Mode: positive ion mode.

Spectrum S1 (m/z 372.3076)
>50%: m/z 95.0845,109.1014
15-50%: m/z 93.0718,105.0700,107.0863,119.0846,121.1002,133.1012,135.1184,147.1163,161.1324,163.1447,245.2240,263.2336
Lipid MG 18:2 (C21H38O4, [M+NH4]+); chains and positions are not fixed. Retention 7.8 min.
Fragment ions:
  95.0845 C7H11+
  105.0700 C8H9+
  107.0863 C8H11+
  109.1014 C8H13+
  119.0846 C9H11+
  121.1002 C9H13+
  133.1012 C10H13+
  147.1163 C11H15+
  161.1324 C12H17+

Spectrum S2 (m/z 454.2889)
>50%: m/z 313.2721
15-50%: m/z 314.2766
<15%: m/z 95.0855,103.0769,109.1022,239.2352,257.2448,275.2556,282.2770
Level 3: LPE 16:0 | C21H44NO7P | [M+H]+. Retention 6.4 min.
Fragment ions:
  95.0855 C7H11+

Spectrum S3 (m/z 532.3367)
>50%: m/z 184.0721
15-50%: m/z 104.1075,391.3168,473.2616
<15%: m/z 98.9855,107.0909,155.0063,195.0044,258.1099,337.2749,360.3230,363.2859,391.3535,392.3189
Ion formula C27H51NO7P+; adduct and structure open. Retention 7.1 min.
Fragment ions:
  104.1075 C5H14NO+
  184.0721 C9H12O4+•
  195.0044 C5H8O6P+
  258.1099 C8H21NO6P+
  337.2749 C21H37O3+

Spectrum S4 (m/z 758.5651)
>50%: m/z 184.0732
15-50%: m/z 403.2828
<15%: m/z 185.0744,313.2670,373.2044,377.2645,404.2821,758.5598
Lipid PC 34:2 (C42H80NO8P, [M+H]+); chains and positions are not fixed. Retention 8.2 min.
Fragment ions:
  184.0732 C5H15NO4P+
  403.2828 C25H39O4+

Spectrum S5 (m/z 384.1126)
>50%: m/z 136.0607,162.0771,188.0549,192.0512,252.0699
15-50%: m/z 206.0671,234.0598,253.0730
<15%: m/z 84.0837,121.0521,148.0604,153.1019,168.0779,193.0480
S-N6-succinyladenosine, C14H17N5O8, [M+H]+, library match (level 2). SMILES O=C(O)CC(Nc1ncnc2c1ncn2C1OC(CO)C(O)C1O)C(=O)O Regioisomers cannot be ruled out by MS2. Retention 2.4 min.
Fragment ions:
  121.0521 C7H7NO+•
  148.0604 C5H10NO4+
  162.0771 C7H8N5+
  188.0549 C7H10NO5+
  192.0512 C7H6N5O2+
  206.0671 C8H8N5O2+
  234.0598 C8H12NO7+

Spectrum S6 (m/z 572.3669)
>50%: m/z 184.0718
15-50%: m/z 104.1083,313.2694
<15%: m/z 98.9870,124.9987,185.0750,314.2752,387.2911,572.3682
lysophosphatidylcholine; LPC 22:4; C30H54NO7P; [M+H]+. Retention 6.8 min.

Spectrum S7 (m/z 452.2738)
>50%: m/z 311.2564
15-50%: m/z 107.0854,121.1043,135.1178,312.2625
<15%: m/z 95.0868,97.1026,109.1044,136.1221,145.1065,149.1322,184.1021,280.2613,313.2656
Level 3: LPE 16:1 | C21H42NO7P | [M+H]+. The chain is known only by its carbons and double bonds. Retention 6.1 min.
Fragment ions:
  107.0854 C8H11+
  149.1322 C11H17+

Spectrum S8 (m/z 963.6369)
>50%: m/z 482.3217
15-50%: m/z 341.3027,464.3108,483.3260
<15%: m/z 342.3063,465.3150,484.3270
Ion formula C46H97N2O14P2+; adduct and structure open. Retention 7.2 min.

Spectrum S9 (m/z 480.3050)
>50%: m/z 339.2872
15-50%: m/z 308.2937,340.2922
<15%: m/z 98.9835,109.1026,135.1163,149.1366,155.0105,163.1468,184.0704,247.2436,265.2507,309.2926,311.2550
Lipid: LPE 18:1 (C23H46NO7P, [M+H]+). Double-bond position and branching are not determined. Retention 6.7 min.
Fragment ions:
  98.9835 H4O4P+
  135.1163 C10H15+
  155.0105 C3H8O5P+
  308.2937 C20H38NO+

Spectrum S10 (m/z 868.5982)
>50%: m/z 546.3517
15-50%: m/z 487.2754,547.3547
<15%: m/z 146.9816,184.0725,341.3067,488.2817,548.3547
Unassigned. Retention 7.1 min.

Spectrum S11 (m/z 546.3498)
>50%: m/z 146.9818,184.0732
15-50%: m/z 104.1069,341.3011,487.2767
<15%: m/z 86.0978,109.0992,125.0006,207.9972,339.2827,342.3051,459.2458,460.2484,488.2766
Ion formula C26H54NNaO7P+; adduct and structure open. Retention 7.1 min.
Fragment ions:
  104.1069 C5H14NO+
  146.9818 C2H5NaO4P+
  207.9972 C3H8NNaO6P+

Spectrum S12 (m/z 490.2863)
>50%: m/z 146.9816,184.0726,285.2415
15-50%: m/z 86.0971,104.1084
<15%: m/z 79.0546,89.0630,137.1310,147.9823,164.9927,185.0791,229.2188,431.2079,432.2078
Ion formula C22H46NNaO7P+; adduct and structure open. Retention 5.9 min.
Fragment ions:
  79.0546 C6H7+
  86.0971 C5H12N+
  146.9816 C2H5NaO4P+
  164.9927 C2H7NaO5P+
  185.0791 C7H14NaO4+
  285.2415 C17H33O3+

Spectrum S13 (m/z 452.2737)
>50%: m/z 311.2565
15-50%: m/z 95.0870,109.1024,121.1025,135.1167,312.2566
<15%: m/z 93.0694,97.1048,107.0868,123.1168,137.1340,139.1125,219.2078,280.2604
lysophosphatidylethanolamine; LPE 16:1; C21H42NO7P; [M+H]+. Retention 6.1 min.
Fragment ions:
  93.0694 C7H9+
  123.1168 C9H15+
  135.1167 C10H15+
  139.1125 C9H15O+

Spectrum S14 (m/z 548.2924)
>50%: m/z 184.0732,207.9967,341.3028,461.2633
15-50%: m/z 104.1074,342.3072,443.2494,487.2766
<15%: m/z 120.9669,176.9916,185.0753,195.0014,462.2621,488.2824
Ion formula C24H48NNaO9P+; adduct and structure open. Retention 7.5 min.
Fragment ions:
  104.1074 C5H14NO+
  176.9916 C3H7NaO5P+
  461.2633 C21H43NaO7P+ (loss of C3H5NO2)
  462.2621 C22H41NO7P+ (loss of C2H7NaO2)

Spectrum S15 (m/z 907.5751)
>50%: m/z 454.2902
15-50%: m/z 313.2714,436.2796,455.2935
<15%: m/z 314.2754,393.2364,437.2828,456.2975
Ion formula C42H89N2O14P2+; adduct and structure open. Class: Glycerophospholipids. Retention 6.5 min.

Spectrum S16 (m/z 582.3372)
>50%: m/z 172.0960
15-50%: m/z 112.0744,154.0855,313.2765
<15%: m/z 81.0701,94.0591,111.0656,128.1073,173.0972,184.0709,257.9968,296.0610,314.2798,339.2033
C27H53NO10P+; most likely C27H52NO10P as [M+H]+. No structure assigned. Retention 6.8 min.
Fragment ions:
  81.0701 C6H9+
  154.0855 C8H12NO2+
  172.0960 C8H14NO3+
  313.2765 C22H35N+•
Ranked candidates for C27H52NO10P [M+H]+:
  0.13 CCCCCCCCCCCCCCCC(=O)OCC(O)COP(=O)(O)OCC(NC(=O)CCCC)C(=O)O
  0.87 none of these

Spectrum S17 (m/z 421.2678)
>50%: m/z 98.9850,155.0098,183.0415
Ion formula C21H42O6P+; adduct and structure open. This ion alone may not settle the call. Retention 8.2 min.
Fragment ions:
  98.9850 H4O4P+
  155.0098 C3H8O5P+
  183.0415 C5H12O5P+

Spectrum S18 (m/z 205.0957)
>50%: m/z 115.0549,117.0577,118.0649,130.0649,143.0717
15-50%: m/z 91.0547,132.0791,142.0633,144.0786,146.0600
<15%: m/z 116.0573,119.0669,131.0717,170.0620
[M+H]+ of Tryptophan (C11H12N2O2); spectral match. NC(Cc1c[nH]c2ccccc12)C(=O)O. Retention 2.4 min.
Fragment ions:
  91.0547 C7H7+
  115.0549 C9H7+ (loss of C2H6N2O2)
  117.0577 C8H7N+•
  118.0649 C8H8N+ (piece *c1c[nH]c2ccccc12)
  130.0649 C9H8N+ indolylmethyl (quinolinium)
  146.0600 C9H8NO+ (loss of C2H5NO)

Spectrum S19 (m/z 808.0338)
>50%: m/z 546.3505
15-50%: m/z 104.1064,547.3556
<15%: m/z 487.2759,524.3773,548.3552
No confident match or formula. Retention 7.3 min.

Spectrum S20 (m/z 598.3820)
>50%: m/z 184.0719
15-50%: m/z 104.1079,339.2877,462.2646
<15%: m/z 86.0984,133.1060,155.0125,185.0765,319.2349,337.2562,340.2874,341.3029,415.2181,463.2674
Level 3: LPC 24:5 | C32H56NO7P | [M+H]+. The chain is known only by its carbons and double bonds. Retention 7.0 min.
Fragment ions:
  104.1079 C5H14NO+
  184.0719 C9H12O4+•

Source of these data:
Source: Mus musculus
Instrument: maXis 4G
Preparation in this study: Samples extracted with methanol-water (7:3) with sulfadimethoxine internal standard; reverse phase C18 LC-MS on a maXis qTOF, positive electrospray.
Study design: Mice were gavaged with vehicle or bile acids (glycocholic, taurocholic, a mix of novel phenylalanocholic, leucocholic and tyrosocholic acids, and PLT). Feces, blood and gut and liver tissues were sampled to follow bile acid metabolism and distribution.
Extract: methanol-water (7:3)
Treatment: vehicle
Material: colon
Project: Bile acids gavage experiment
MassIVE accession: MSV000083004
